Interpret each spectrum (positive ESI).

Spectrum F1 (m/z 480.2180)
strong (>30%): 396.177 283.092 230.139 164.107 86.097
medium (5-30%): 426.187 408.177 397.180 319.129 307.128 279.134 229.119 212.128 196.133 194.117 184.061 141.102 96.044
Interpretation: Ion C19H34N3O11+, likely [M+H]+ of C19H33N3O11; structure open. It comes off at 35 s.
Annotated peaks: 426.187: C19H28N3O8+; 408.177: C19H26N3O7+; 396.177: C18H26N3O7+; 319.129: C16H19N2O5+; 230.139: C11H20NO4+; 229.119: C10H17N2O4+; 212.128: C11H18NO3+; 196.133: C11H18NO2+; 194.117: C11H16NO2+; 184.061: C8H10NO4+; 164.107: C10H14NO+; 141.102: C7H13N2O+; 96.044: C5H6NO+; 86.097: C5H12N+

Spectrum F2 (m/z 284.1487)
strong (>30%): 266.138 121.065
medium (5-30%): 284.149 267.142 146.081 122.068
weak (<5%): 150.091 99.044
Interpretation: The ion is C14H22NO5+. It comes off at 36 s.
Annotated peaks: 284.149: precursor; 266.138: C14H20NO4+; 146.081: C6H12NO3+; 121.065: C8H9O+

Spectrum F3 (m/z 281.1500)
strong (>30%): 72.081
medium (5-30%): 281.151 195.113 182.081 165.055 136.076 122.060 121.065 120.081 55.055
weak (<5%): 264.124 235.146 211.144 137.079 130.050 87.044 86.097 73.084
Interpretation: C14H20N2O4, [M+H]+: Val-Tyr or an isomer (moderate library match). CC(C)C(N)C(=O)NC(Cc1ccc(O)cc1)C(=O)O. It comes off at 36 s.
Annotated peaks: 281.151: precursor; 235.146: C13H19N2O2+; 182.081: C9H12NO3+; 165.055: C9H9O3+; 136.076: C8H10NO+; 72.081: C4H10N+; 55.055: C4H7+

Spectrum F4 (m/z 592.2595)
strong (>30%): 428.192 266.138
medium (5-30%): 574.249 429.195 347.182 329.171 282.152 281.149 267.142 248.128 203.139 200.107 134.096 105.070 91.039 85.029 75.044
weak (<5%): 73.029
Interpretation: Ion C26H42NO14+, likely [M+H]+ of C26H41NO14; structure open. Likely class: Organooxygen compounds. It comes off at 37 s.
Annotated peaks: 574.249: C26H40NO13+; 428.192: C20H30NO9+; 266.138: C14H20NO4+; 248.128: C14H18NO3+; 200.107: C13H14NO+; 134.096: C9H12N+; 105.070: C8H9+; 91.039: C3H7O3+; 85.029: C4H5O2+; 75.044: C3H7O2+; 73.029: C3H5O2+

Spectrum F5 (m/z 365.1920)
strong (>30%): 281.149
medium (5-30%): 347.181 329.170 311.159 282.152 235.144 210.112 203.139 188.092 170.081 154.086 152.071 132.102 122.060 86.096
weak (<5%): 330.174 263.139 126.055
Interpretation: Ion C15H29N2O8+, likely [M+H]+ of C15H28N2O8; structure open. Likely class: Carboxylic acids and derivatives. It comes off at 37 s.
Annotated peaks: 347.181: C15H27N2O7+; 329.170: C15H25N2O6+; 311.159: C15H23N2O5+; 281.149: C14H21N2O4+; 263.139: C14H19N2O3+; 235.144: C13H19N2O2+; 203.139: C9H19N2O3+; 188.092: C8H14NO4+; 170.081: C8H12NO3+; 154.086: C8H12NO2+; 152.071: C8H10NO2+; 132.102: C6H14NO2+; 126.055: C6H8NO2+; 122.060: C7H8NO+; 86.096: C5H12N+

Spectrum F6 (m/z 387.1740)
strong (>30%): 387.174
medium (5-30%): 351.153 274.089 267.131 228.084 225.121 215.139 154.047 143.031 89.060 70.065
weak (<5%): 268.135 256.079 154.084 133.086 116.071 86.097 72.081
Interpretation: Ion C15H28N2NaO8+, likely [M+Na]+ of C15H28N2O8; structure open. This ion alone may not settle the call. It comes off at 37 s.
Annotated peaks: 387.174: precursor; 274.089: C9H17NNaO7+; 267.131: C11H20N2NaO4+; 256.079: C9H15NNaO6+; 228.084: C8H15NNaO5+; 225.121: C9H18N2NaO3+; 154.084: C6H13NNaO2+; 154.047: C5H9NNaO3+; 143.031: C4H8NaO4+; 133.086: C6H13O3+; 116.071: C5H10NO2+; 89.060: C4H9O2+; 86.097: C5H12N+; 72.081: C4H10N+; 70.065: C4H8N+

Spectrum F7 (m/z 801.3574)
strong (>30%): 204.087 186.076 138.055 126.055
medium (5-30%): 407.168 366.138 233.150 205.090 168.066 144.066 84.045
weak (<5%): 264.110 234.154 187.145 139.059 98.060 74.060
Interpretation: The ion is C32H57N4O19+. Likely class: Organooxygen compounds. It comes off at 38 s.
Annotated peaks: 366.138: C14H24NO10+; 233.150: C10H21N2O4+; 204.087: C8H14NO5+; 186.076: C8H12NO4+; 168.066: C8H10NO3+; 144.066: C6H10NO3+; 138.055: C7H8NO2+; 126.055: C6H8NO2+; 84.045: C4H6NO+; 74.060: C3H8NO+

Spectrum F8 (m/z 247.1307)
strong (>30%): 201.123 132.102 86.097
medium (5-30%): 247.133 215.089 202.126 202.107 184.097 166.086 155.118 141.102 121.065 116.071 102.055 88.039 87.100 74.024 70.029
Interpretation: Ion C10H19N2O5+, likely [M+H]+ of C10H18N2O5; structure open. It comes off at 41 s.
Annotated peaks: 202.107: C9H16NO4+; 201.123: C9H17N2O3+; 184.097: C9H14NO3+; 166.086: C9H12NO2+; 155.118: C8H15N2O+; 141.102: C7H13N2O+; 132.102: C6H14NO2+; 121.065: C8H9O+; 116.071: C5H10NO2+; 102.055: C4H8NO2+; 88.039: C3H6NO2+; 86.097: C5H12N+; 74.024: C2H4NO2+; 70.029: C3H4NO+
Possible structures for C10H18N2O5 [M+H]+ (probability): 43% beta-Aspartylleucine, CC(C)CC(NC(=O)CC(N)C(=O)O)C(=O)O; 3% Asp-Ile, CCC(C)C(NC(=O)C(N)CC(=O)O)C(=O)O; 54% other

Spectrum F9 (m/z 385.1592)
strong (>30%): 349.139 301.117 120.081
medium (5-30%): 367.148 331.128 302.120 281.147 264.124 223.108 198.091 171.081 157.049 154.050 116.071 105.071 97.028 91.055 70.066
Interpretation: Ion C17H25N2O8+, likely [M+H]+ of C17H24N2O8; structure open. Likely class: Carboxylic acids and derivatives. It comes off at 43 s.
Annotated peaks: 367.148: C17H23N2O7+; 349.139: C17H21N2O6+; 331.128: C17H19N2O5+; 301.117: C16H17N2O4+; 264.124: C14H18NO4+; 223.108: C11H15N2O3+; 198.091: C13H12NO+; 171.081: C12H11O+; 157.049: C7H9O4+; 154.050: C7H8NO3+; 120.081: C8H10N+; 116.071: C5H10NO2+; 105.071: C8H9+; 97.028: C5H5O2+; 91.055: C7H7+; 70.066: C4H8N+
Possible structures for C17H24N2O8 [M+H]+ (probability): 9% O=C(O)CNC(=O)C(Cc1ccccc1)NCC(=O)C(O)C(O)C(O)CO (in silico); 6% O=C(O)CNC(=O)C(Cc1ccccc1)NCC1(O)OC(CO)C(O)C1O (in silico); 85% other

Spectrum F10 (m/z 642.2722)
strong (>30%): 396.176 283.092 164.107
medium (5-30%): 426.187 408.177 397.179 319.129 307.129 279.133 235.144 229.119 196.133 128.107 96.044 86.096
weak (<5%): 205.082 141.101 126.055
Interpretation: Unknown. It comes off at 44 s.

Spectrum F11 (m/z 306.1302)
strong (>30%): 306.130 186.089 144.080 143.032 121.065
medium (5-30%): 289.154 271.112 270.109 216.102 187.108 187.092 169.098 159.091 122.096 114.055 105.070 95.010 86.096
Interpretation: Ion C14H21NNaO5+, likely [M+Na]+ of C14H21NO5; structure open. It comes off at 44 s.
Annotated peaks: 306.130: precursor; 216.102: C13H14NO2+; 186.089: C10H13NNaO+; 144.080: C10H10N+; 143.032: C4H8NaO4+; 122.096: C8H12N+; 121.065: C8H9O+; 114.055: C5H8NO2+; 105.070: C8H9+; 95.010: C3H4NaO2+; 86.096: C5H12N+

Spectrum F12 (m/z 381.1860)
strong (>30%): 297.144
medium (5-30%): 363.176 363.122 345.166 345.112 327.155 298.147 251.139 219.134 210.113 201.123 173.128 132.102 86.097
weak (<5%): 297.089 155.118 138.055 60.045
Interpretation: Ion C15H29N2O9+, likely [M+H]+ of C15H28N2O9; structure open. Likely class: Carboxylic acids and derivatives. It comes off at 44 s.
Annotated peaks: 363.176: C15H27N2O8+; 345.166: C15H25N2O7+; 327.155: C15H23N2O6+; 297.144: C14H21N2O5+; 251.139: C13H19N2O3+; 219.134: C9H19N2O4+; 201.123: C9H17N2O3+; 173.128: C8H17N2O2+; 138.055: C7H8NO2+; 132.102: C6H14NO2+; 86.097: C5H12N+; 60.045: C2H6NO+

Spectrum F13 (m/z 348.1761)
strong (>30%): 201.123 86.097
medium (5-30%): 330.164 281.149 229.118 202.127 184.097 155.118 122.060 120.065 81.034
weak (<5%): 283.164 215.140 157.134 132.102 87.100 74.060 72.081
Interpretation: Ion C14H26N3O7+, likely [M+H]+ of C14H25N3O7; structure open. It comes off at 46 s.
Annotated peaks: 229.118: C10H17N2O4+; 215.140: C10H19N2O3+; 201.123: C9H17N2O3+; 184.097: C9H14NO3+; 157.134: C8H17N2O+; 155.118: C8H15N2O+; 132.102: C6H14NO2+; 122.060: C7H8NO+; 120.065: C4H10NO3+; 86.097: C5H12N+; 81.034: C5H5O+; 74.060: C3H8NO+
Possible structures for C14H25N3O7 [M+H]+ (probability): 20% Asp-Leu-Thr, CC(C)CC(NC(=O)C(N)CC(=O)O)C(=O)NC(C(=O)O)C(C)O; 13% Asp-Ile-Thr, CCC(C)C(NC(=O)C(N)CC(=O)O)C(=O)NC(C(=O)O)C(C)O; 67% other

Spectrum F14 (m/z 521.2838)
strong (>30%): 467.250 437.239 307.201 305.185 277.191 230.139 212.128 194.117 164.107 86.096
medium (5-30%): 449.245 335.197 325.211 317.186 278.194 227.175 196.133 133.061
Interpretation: Ion C22H41N4O10+, likely [M+H]+ of C22H40N4O10; structure open. Likely class: Carboxylic acids and derivatives. It comes off at 47 s.
Annotated peaks: 467.250: C22H35N4O7+; 325.211: C17H29N2O4+; 307.201: C17H27N2O3+; 277.191: C16H25N2O2+; 230.139: C11H20NO4+; 227.175: C12H23N2O2+; 212.128: C11H18NO3+; 196.133: C11H18NO2+; 194.117: C11H16NO2+; 164.107: C10H14NO+; 133.061: C4H9N2O3+; 86.096: C5H12N+

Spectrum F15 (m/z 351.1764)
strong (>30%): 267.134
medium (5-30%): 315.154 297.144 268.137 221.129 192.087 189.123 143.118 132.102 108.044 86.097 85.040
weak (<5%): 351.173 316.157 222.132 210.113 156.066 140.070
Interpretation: Ion C14H27N2O8+, likely [M+H]+ of C14H26N2O8; structure open. Likely class: Carboxylic acids and derivatives. It comes off at 47 s.
Annotated peaks: 351.173: precursor; 315.154: C14H23N2O6+; 297.144: C14H21N2O5+; 267.134: C13H19N2O4+; 221.129: C12H17N2O2+; 210.113: C11H16NO3+; 192.087: C7H14NO5+; 189.123: C8H17N2O3+; 143.118: C7H15N2O+; 132.102: C6H14NO2+; 108.044: C6H6NO+; 86.097: C5H12N+; 85.040: C3H5N2O+

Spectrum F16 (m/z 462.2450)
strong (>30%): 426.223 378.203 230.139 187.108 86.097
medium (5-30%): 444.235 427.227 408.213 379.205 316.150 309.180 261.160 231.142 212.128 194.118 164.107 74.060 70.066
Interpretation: Ion C20H36N3O9+, likely [M+H]+ of C20H35N3O9; structure open. Likely class: Carboxylic acids and derivatives. It comes off at 53 s.
Annotated peaks: 444.235: C20H34N3O8+; 426.223: C20H32N3O7+; 408.213: C20H30N3O6+; 378.203: C19H28N3O5+; 316.150: C13H22N3O6+; 309.180: C16H25N2O4+; 230.139: C11H20NO4+; 212.128: C11H18NO3+; 194.118: C11H16NO2+; 187.108: C8H15N2O3+; 164.107: C10H14NO+; 86.097: C5H12N+; 74.060: C3H8NO+; 70.066: C4H8N+
Possible structures for C20H35N3O9 [M+H]+ (probability): 9% CCC(C)C(NCC(=O)C(O)C(O)C(O)CO)C(=O)N1CCCC1C(=O)NC(C)C(=O)O (in silico); 9% CC(C)CC(NCC(=O)C(O)C(O)C(O)CO)C(=O)N1CCCC1C(=O)NC(C)C(=O)O (in silico); 82% other

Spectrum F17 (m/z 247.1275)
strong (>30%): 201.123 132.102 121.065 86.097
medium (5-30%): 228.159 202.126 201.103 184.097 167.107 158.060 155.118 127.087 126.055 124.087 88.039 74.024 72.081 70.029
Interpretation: Ion C10H19N2O5+, likely [M+H]+ of C10H18N2O5; structure open. It comes off at 56 s.
Annotated peaks: 201.123: C9H17N2O3+; 184.097: C9H14NO3+; 158.060: C10H8NO+; 155.118: C8H15N2O+; 132.102: C6H14NO2+; 127.087: C6H11N2O+; 126.055: C6H8NO2+; 121.065: C8H9O+; 88.039: C3H6NO2+; 86.097: C5H12N+; 74.024: C2H4NO2+; 72.081: C4H10N+; 70.029: C3H4NO+
Possible structures for C10H18N2O5 [M+H]+ (probability): 43% beta-Aspartylleucine, CC(C)CC(NC(=O)CC(N)C(=O)O)C(=O)O; 3% Asp-Ile, CCC(C)C(NC(=O)C(N)CC(=O)O)C(=O)O; 54% other

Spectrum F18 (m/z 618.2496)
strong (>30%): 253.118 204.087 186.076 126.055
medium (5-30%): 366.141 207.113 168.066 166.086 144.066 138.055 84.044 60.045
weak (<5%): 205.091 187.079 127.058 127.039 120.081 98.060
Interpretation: Ion C26H40N3O14+, likely [M+H]+ of C26H39N3O14; structure open. Likely class: Carboxylic acids and derivatives. It comes off at 56 s.
Annotated peaks: 366.141: C14H24NO10+; 253.118: C12H17N2O4+; 207.113: C11H15N2O2+; 204.087: C8H14NO5+; 186.076: C8H12NO4+; 168.066: C8H10NO3+; 166.086: C9H12NO2+; 144.066: C6H10NO3+; 138.055: C7H8NO2+; 126.055: C6H8NO2+; 84.044: C4H6NO+; 60.045: C2H6NO+

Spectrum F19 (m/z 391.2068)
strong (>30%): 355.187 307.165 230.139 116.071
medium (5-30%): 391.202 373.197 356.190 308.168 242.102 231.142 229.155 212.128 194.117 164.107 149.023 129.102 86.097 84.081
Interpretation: Ion C17H31N2O8+, likely [M+H]+ of C17H30N2O8; structure open. It comes off at 60 s.
Annotated peaks: 373.197: C17H29N2O7+; 355.187: C17H27N2O6+; 307.165: C16H23N2O4+; 242.102: C11H16NO5+; 230.139: C11H20NO4+; 229.155: C11H21N2O3+; 212.128: C11H18NO3+; 194.117: C11H16NO2+; 164.107: C10H14NO+; 149.023: C8H5O3+; 129.102: C6H13N2O+; 116.071: C5H10NO2+; 86.097: C5H12N+; 84.081: C5H10N+
Possible structures for C17H30N2O8 [M+H]+ (probability): 15% CC(C)CC(NCC(=O)C(O)C(O)C(O)CO)C(=O)N1CCCC1C(=O)O (in silico); 85% other

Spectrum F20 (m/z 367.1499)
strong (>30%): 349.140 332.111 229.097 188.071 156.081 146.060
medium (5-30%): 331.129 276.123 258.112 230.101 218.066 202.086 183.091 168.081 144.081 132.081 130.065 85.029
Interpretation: C17H22N2O7, [M+H]+: 1-beta-D-Glucopyranosyl-L-tryptophan or an isomer (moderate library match). NC(Cc1cn(C2OC(CO)C(O)C(O)C2O)c2ccccc12)C(=O)O. (Nucleosides, nucleotides, and analogues / Nucleoside and nucleotide analogues). It comes off at 61 s.
Annotated peaks: 332.111: C17H18NO6+; 276.123: C15H18NO4+; 258.112: C15H16NO3+; 229.097: C13H13N2O2+; 218.066: C8H12NO6+; 202.086: C12H12NO2+; 188.071: C11H10NO2+; 183.091: C12H11N2+; 168.081: C12H10N+; 156.081: C11H10N+; 146.060: C9H8NO+; 144.081: C10H10N+; 132.081: C9H10N+; 130.065: C9H8N+; 85.029: C4H5O2+

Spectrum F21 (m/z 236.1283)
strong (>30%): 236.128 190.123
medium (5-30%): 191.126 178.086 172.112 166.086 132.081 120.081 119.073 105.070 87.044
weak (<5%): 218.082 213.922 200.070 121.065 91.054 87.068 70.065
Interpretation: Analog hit: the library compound | O=C(O)C(Cc1ccccc1)NCC(O)C(O)CO | [M+H]+ | delta -34.0055 | -H2O2. So [M+H]+ of C13H17NO3. The link is tentative. It comes off at 62 s.
Annotated peaks: 236.128: precursor; 190.123: C12H16NO+; 178.086: C10H12NO2+; 172.112: C12H14N+; 166.086: C9H12NO2+; 132.081: C9H10N+; 120.081: C8H10N+; 105.070: C8H9+; 87.044: C4H7O2+; 70.065: C4H8N+

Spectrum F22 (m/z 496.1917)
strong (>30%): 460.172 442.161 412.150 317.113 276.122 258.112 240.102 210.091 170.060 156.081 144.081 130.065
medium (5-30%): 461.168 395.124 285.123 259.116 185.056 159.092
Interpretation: Ion C22H30N3O10+, likely [M+H]+ of C22H29N3O10; structure open. Likely class: Carboxylic acids and derivatives. It comes off at 65 s.
Annotated peaks: 460.172: C22H26N3O8+; 442.161: C22H24N3O7+; 412.150: C21H22N3O6+; 395.124: C21H19N2O6+; 317.113: C16H17N2O5+; 285.123: C16H17N2O3+; 276.122: C15H18NO4+; 258.112: C15H16NO3+; 240.102: C15H14NO2+; 210.091: C14H12NO+; 185.056: C7H9N2O4+; 170.060: C11H8NO+; 159.092: C10H11N2+; 156.081: C11H10N+; 144.081: C10H10N+; 130.065: C9H8N+

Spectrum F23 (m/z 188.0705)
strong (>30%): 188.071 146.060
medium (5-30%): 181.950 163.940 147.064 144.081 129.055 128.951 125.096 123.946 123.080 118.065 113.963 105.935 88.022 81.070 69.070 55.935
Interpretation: The ion is C11H10NO2+. It comes off at 69 s.
Annotated peaks: 188.071: precursor; 146.060: C9H8NO+; 144.081: C10H10N+; 118.065: C8H8N+

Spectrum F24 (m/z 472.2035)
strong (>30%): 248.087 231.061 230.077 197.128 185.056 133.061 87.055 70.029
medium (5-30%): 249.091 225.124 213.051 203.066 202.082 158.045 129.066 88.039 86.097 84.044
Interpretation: Ion C19H30N5O9+, likely [M+H]+ of C19H29N5O9; structure open. It comes off at 69 s.
Annotated peaks: 248.087: C8H14N3O6+; 231.061: C8H11N2O6+; 230.077: C8H12N3O5+; 225.124: C11H17N2O3+; 213.051: C8H9N2O5+; 203.066: C7H11N2O5+; 202.082: C7H12N3O4+; 197.128: C10H17N2O2+; 185.056: C7H9N2O4+; 158.045: C6H8NO4+; 133.061: C4H9N2O3+; 129.066: C5H9N2O2+; 88.039: C3H6NO2+; 87.055: C3H7N2O+; 86.097: C5H12N+; 84.044: C4H6NO+; 70.029: C3H4NO+

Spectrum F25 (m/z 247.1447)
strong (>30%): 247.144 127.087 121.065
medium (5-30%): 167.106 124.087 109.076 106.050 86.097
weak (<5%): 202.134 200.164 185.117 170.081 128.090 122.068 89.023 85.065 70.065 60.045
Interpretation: The ion is C14H19N2O2+. It comes off at 72 s.
Annotated peaks: 247.144: precursor; 167.106: C10H15O2+; 127.087: C6H11N2O+; 121.065: C8H9O+; 109.076: C6H9N2+; 86.097: C5H12N+; 85.065: C5H9O+; 70.065: C4H8N+; 60.045: C2H6NO+

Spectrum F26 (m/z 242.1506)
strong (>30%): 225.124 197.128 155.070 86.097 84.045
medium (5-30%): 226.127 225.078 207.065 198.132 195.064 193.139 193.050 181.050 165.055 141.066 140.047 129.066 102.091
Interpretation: Ion C11H20N3O3+, likely [M+H]+ of C11H19N3O3; structure open. Likely class: Carboxylic acids and derivatives. It comes off at 72 s.
Annotated peaks: 225.124: C11H17N2O3+; 197.128: C10H17N2O2+; 155.070: C8H11O3+; 141.066: C6H9N2O2+; 140.047: C7H8O3+•; 129.066: C5H9N2O2+; 102.091: C5H12NO+; 86.097: C5H12N+; 84.045: C4H6NO+
Possible structures for C11H19N3O3 [M+H]+ (probability): 53% CC(C)CC1NC(=O)C(CCC(N)=O)NC1=O; 47% other

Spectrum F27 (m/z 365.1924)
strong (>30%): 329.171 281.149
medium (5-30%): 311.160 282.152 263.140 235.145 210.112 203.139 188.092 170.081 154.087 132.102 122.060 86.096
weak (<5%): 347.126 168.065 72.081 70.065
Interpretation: Ion C15H29N2O8+, likely [M+H]+ of C15H28N2O8; structure open. Likely class: Carboxylic acids and derivatives. It comes off at 75 s.
Annotated peaks: 329.171: C15H25N2O6+; 311.160: C15H23N2O5+; 281.149: C14H21N2O4+; 263.140: C14H19N2O3+; 235.145: C13H19N2O2+; 203.139: C9H19N2O3+; 188.092: C8H14NO4+; 170.081: C8H12NO3+; 168.065: C8H10NO3+; 154.087: C8H12NO2+; 132.102: C6H14NO2+; 122.060: C7H8NO+; 86.096: C5H12N+; 72.081: C4H10N+

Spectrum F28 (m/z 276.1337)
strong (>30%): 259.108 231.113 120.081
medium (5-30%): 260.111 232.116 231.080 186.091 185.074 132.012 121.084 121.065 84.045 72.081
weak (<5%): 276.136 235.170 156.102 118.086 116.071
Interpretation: The ion is C14H18N3O3+. Likely class: Carboxylic acids and derivatives. It comes off at 76 s.
Annotated peaks: 276.136: precursor; 259.108: C14H15N2O3+; 231.113: C13H15N2O2+; 186.091: C12H12NO+; 121.065: C8H9O+; 120.081: C8H10N+; 118.086: C5H12NO2+; 84.045: C4H6NO+; 72.081: C4H10N+
Possible structures for C14H17N3O3 [M+H]+ (probability): 30% Cyclo(S-Phe-S-Gln), NC(=O)CCC1NC(=O)C(Cc2ccccc2)NC1=O; 70% other

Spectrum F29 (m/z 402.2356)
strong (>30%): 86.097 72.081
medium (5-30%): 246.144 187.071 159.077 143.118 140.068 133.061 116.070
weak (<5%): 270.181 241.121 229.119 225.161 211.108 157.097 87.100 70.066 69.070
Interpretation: Ion C17H32N5O6+, likely [M+H]+ of C17H31N5O6; structure open. Likely class: Polypeptides. It comes off at 77 s.
Annotated peaks: 270.181: C13H24N3O3+; 246.144: C10H20N3O4+; 187.071: C7H11N2O4+; 159.077: C6H11N2O3+; 143.118: C7H15N2O+; 133.061: C4H9N2O3+; 116.070: C5H10NO2+; 86.097: C5H12N+; 72.081: C4H10N+

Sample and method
Species: Homo sapiens
Instrument: Q Exactive
Time: day 9
Method: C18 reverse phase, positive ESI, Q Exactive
Material: feces
Extract: ethanol-water (9:1)
